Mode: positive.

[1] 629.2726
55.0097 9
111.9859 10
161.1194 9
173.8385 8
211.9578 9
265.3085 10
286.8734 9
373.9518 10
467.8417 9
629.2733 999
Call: No annotation. Collision energy 27.5.

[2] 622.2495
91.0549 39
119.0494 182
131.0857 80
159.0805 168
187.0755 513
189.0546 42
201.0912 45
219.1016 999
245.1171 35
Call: Fragments: 219.1016 C13H15O3+, 201.0912 C13H13O2+, 187.0755 C12H11O2+, 159.0805 C11H11O+, 131.0857 C10H11+, 119.0494 C8H7O+. Ion C30H40NO13+, likely [M+NH4]+ of C30H36O13; structure open. Collision energy 27.5.

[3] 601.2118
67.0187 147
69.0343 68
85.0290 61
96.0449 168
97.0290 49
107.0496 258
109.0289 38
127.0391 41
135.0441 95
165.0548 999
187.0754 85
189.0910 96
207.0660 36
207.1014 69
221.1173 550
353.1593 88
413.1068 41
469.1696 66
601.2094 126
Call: Unknown. Collision energy 27.5.

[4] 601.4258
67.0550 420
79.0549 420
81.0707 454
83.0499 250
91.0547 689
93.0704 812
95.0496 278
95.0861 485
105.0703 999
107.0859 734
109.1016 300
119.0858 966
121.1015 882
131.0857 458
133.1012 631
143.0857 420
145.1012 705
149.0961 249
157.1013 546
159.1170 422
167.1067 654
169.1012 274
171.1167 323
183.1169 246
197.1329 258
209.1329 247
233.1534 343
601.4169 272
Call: Fragments: 119.0858 C9H11+, 105.0703 C8H9+. Ion formula C40H57O4+; adduct and structure open. Class: Prenol lipids. Collision energy 27.5.

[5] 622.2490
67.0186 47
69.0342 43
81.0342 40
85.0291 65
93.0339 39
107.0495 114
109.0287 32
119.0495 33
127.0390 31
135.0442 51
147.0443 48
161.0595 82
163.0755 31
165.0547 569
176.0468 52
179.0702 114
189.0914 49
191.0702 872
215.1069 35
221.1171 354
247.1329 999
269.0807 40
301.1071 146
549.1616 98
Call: Assigned ions: 247.1329 C15H19O3+, 191.0702 C11H11O3+, 165.0547 C9H9O3+. Ion C30H40NO13+, likely [M+NH4]+ of C30H36O13; structure open. Collision energy 27.5.

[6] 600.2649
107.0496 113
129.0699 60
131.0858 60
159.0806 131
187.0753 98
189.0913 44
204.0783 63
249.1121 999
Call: Assigned ions: 249.1121 C14H17O4+, 159.0806 C11H11O+. Ion C28H42NO13+, likely [M+NH4]+ of C28H38O13; structure open. Collision energy 27.5.
Possible structures for C28H38O13 [M+NH4]+ (probability): Lyoniresinol 9'-glucoside, COc1cc(C2c3c(cc(OC)c(O)c3OC)CC(CO)C2COC2OC(CO)C(O)C(O)C2O)cc(OC)c1O: 26%; Lyoniresinol 9-glucoside, COc1cc(C2c3c(cc(OC)c(O)c3OC)CC(COC3OC(CO)C(O)C(O)C3O)C2CO)cc(OC)c1O: 7%; none of these: 67%

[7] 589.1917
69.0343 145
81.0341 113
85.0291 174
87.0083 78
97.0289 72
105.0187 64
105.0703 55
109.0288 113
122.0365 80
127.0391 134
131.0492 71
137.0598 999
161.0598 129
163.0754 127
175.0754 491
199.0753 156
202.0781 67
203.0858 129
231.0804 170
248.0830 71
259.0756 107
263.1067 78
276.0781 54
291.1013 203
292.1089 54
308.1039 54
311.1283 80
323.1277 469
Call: Main product ions: 323.1277 C20H19O4+, 291.1013 C19H15O3+, 175.0754 C11H11O2+, 137.0598 C8H9O2+. Ion formula C29H33O13+; adduct and structure open. Collision energy 27.5.

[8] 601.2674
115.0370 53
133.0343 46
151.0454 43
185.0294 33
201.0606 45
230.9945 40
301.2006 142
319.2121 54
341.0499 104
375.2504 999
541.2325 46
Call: Unassigned. Collision energy 27.5.

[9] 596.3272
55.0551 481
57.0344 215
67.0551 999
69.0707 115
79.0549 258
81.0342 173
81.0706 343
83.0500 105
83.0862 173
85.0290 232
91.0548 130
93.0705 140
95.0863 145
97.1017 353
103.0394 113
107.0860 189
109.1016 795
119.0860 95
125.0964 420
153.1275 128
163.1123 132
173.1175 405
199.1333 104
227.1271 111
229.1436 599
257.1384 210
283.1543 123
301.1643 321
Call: Fragment formulas: 229.1436 C12H21O4+, 109.1016 C8H13+, 67.0551 C5H7+. Ion C27H50NO13+, likely [M+NH4]+ of C27H46O13; structure open. Collision energy 27.5.

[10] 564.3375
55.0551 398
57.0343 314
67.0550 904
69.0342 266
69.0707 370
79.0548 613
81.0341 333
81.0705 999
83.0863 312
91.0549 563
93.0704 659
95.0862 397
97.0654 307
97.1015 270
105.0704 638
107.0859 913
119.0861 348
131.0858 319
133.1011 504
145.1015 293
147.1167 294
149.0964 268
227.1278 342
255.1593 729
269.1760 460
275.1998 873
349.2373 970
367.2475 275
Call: Fragments: 255.1593 C14H23O4+, 107.0859 C8H11+, 81.0705 C6H9+, 67.0550 C5H7+. Ion C27H50NO11+, likely [M+NH4]+ of C27H46O11; structure open. Collision energy 27.5.

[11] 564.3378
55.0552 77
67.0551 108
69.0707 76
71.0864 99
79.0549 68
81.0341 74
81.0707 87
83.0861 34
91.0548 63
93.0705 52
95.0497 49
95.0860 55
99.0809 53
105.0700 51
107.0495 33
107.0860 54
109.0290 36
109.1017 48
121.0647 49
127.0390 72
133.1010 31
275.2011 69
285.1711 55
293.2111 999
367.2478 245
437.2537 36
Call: Main product ions: 367.2478 C21H35O5+, 293.2111 C18H29O3+, 81.0707 C6H9+, 71.0864 C5H11+, 67.0551 C5H7+, 55.0552 C4H7+. Ion C27H50NO11+, likely [M+NH4]+ of C27H46O11; structure open. Collision energy 27.5.

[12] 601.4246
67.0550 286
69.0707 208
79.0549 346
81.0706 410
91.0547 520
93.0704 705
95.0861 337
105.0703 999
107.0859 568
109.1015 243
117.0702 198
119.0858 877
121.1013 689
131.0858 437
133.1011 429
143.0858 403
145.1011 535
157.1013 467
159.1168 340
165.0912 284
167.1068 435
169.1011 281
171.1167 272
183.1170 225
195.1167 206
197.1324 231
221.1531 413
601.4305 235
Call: Peaks explained: 119.0858 C9H11+, 105.0703 C8H9+, 93.0704 C7H9+. Ion formula C40H57O4+; adduct and structure open. Class: Prenol lipids. Collision energy 27.5.

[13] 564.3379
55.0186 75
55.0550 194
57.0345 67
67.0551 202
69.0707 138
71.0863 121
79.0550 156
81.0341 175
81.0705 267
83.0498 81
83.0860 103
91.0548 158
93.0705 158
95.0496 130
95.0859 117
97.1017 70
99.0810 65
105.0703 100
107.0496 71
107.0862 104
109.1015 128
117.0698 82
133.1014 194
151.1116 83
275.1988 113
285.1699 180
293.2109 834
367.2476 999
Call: Peaks explained: 367.2476 C21H35O5+, 293.2109 C18H29O3+, 81.0705 C6H9+, 67.0551 C5H7+. Ion C27H50NO11+, likely [M+NH4]+ of C27H46O11; structure open. Collision energy 27.5.

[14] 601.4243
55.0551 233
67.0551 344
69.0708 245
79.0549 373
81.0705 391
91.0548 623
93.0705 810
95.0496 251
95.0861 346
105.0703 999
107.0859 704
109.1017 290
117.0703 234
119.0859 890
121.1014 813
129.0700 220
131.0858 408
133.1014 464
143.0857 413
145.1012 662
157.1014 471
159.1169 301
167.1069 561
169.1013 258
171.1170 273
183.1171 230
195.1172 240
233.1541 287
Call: Assigned ions: 121.1014 C9H13+, 119.0859 C9H11+, 105.0703 C8H9+. Ion formula C40H57O4+; adduct and structure open. Collision energy 27.5.

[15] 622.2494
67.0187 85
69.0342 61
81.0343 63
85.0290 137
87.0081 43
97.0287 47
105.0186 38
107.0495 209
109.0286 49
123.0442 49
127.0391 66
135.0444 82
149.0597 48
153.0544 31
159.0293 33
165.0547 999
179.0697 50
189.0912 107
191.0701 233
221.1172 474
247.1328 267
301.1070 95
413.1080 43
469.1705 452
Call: Fragment formulas: 469.1705 C22H29O11+, 247.1328 C15H19O3+, 221.1172 C13H17O3+, 191.0701 C11H11O3+, 165.0547 C9H9O3+, 107.0495 C7H7O+. Ion C30H40NO13+, likely [M+NH4]+ of C30H36O13; structure open. Collision energy 27.5.

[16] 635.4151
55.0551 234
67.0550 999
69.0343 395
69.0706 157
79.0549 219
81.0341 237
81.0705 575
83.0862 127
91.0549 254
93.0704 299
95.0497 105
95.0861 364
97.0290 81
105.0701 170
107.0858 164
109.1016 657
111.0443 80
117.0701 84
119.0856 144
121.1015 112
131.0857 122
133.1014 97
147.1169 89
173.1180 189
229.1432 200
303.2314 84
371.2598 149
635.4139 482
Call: Main product ions: 109.1016 C8H13+, 81.0705 C6H9+, 67.0550 C5H7+. Ion formula C36H59O9+; adduct and structure open. Collision energy 27.5.

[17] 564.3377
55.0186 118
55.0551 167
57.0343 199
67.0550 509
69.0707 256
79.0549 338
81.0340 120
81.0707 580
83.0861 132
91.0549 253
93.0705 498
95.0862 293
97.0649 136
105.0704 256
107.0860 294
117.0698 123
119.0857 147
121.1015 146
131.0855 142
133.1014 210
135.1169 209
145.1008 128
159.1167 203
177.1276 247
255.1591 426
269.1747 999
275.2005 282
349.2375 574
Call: Main product ions: 269.1747 C15H25O4+, 93.0705 C7H9+, 81.0707 C6H9+, 67.0550 C5H7+. Ion C27H50NO11+, likely [M+NH4]+ of C27H46O11; structure open. Collision energy 27.5.

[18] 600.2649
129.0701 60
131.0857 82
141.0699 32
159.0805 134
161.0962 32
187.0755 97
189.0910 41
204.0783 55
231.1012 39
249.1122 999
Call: Main product ions: 249.1122 C14H17O4+, 189.0910 C12H13O2+, 187.0755 C12H11O2+, 159.0805 C11H11O+, 131.0857 C10H11+, 129.0701 C10H9+. Ion C28H42NO13+, likely [M+NH4]+ of C28H38O13; structure open. Collision energy 27.5.
Possible structures for C28H38O13 [M+NH4]+ (probability): Lyoniresinol 9'-glucoside, COc1cc(C2c3c(cc(OC)c(O)c3OC)CC(CO)C2COC2OC(CO)C(O)C(O)C2O)cc(OC)c1O: 26%; Lyoniresinol 9-glucoside, COc1cc(C2c3c(cc(OC)c(O)c3OC)CC(COC3OC(CO)C(O)C(O)C3O)C2CO)cc(OC)c1O: 7%; none of these: 67%

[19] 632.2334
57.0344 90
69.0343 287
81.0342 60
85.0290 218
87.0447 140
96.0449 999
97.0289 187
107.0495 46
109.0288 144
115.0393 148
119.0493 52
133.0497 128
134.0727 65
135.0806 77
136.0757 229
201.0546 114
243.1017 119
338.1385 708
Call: Ion formula C31H38NO13+; adduct and structure open. Collision energy 27.5.

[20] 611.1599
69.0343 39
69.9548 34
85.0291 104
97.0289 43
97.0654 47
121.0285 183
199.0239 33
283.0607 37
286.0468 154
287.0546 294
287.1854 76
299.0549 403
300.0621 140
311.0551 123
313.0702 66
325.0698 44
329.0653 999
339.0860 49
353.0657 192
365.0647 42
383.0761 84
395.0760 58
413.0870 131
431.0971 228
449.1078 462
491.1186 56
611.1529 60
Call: Fragment formulas: 449.1078 C21H21O11+, 431.0971 C21H19O10+, 353.0657 C19H13O7+, 329.0653 C17H13O7+, 299.0549 C16H11O6+, 287.0546 C15H11O6+. Ion formula C27H31O16+; adduct and structure open. Collision energy 27.5.

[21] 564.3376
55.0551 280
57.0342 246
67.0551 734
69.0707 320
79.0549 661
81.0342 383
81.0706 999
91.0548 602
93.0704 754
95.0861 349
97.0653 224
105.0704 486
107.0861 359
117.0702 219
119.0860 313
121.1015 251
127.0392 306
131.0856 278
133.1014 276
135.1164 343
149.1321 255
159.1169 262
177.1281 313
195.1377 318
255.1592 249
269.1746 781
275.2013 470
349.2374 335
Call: Fragments: 269.1746 C15H25O4+, 93.0704 C7H9+, 91.0548 C7H7+, 81.0706 C6H9+, 79.0549 C6H7+, 67.0551 C5H7+. Ion C27H50NO11+, likely [M+NH4]+ of C27H46O11; structure open. Collision energy 27.5.

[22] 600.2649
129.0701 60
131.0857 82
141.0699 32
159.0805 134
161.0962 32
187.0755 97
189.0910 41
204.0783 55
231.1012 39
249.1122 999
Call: Ion C28H42NO13+, likely [M+NH4]+ of C28H38O13; structure open. Collision energy 27.5.
Possible structures for C28H38O13 [M+NH4]+ (probability): Lyoniresinol 9'-glucoside, COc1cc(C2c3c(cc(OC)c(O)c3OC)CC(CO)C2COC2OC(CO)C(O)C(O)C2O)cc(OC)c1O: 26%; Lyoniresinol 9-glucoside, COc1cc(C2c3c(cc(OC)c(O)c3OC)CC(COC3OC(CO)C(O)C(O)C3O)C2CO)cc(OC)c1O: 7%; none of these: 67%

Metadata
Organism listed for the study: Artocarpus heterophyllus
Instrument: Q Exactive
Project: Reference metabolome of Artocarpus heterophyllus, several tissues, redundant spectra removed
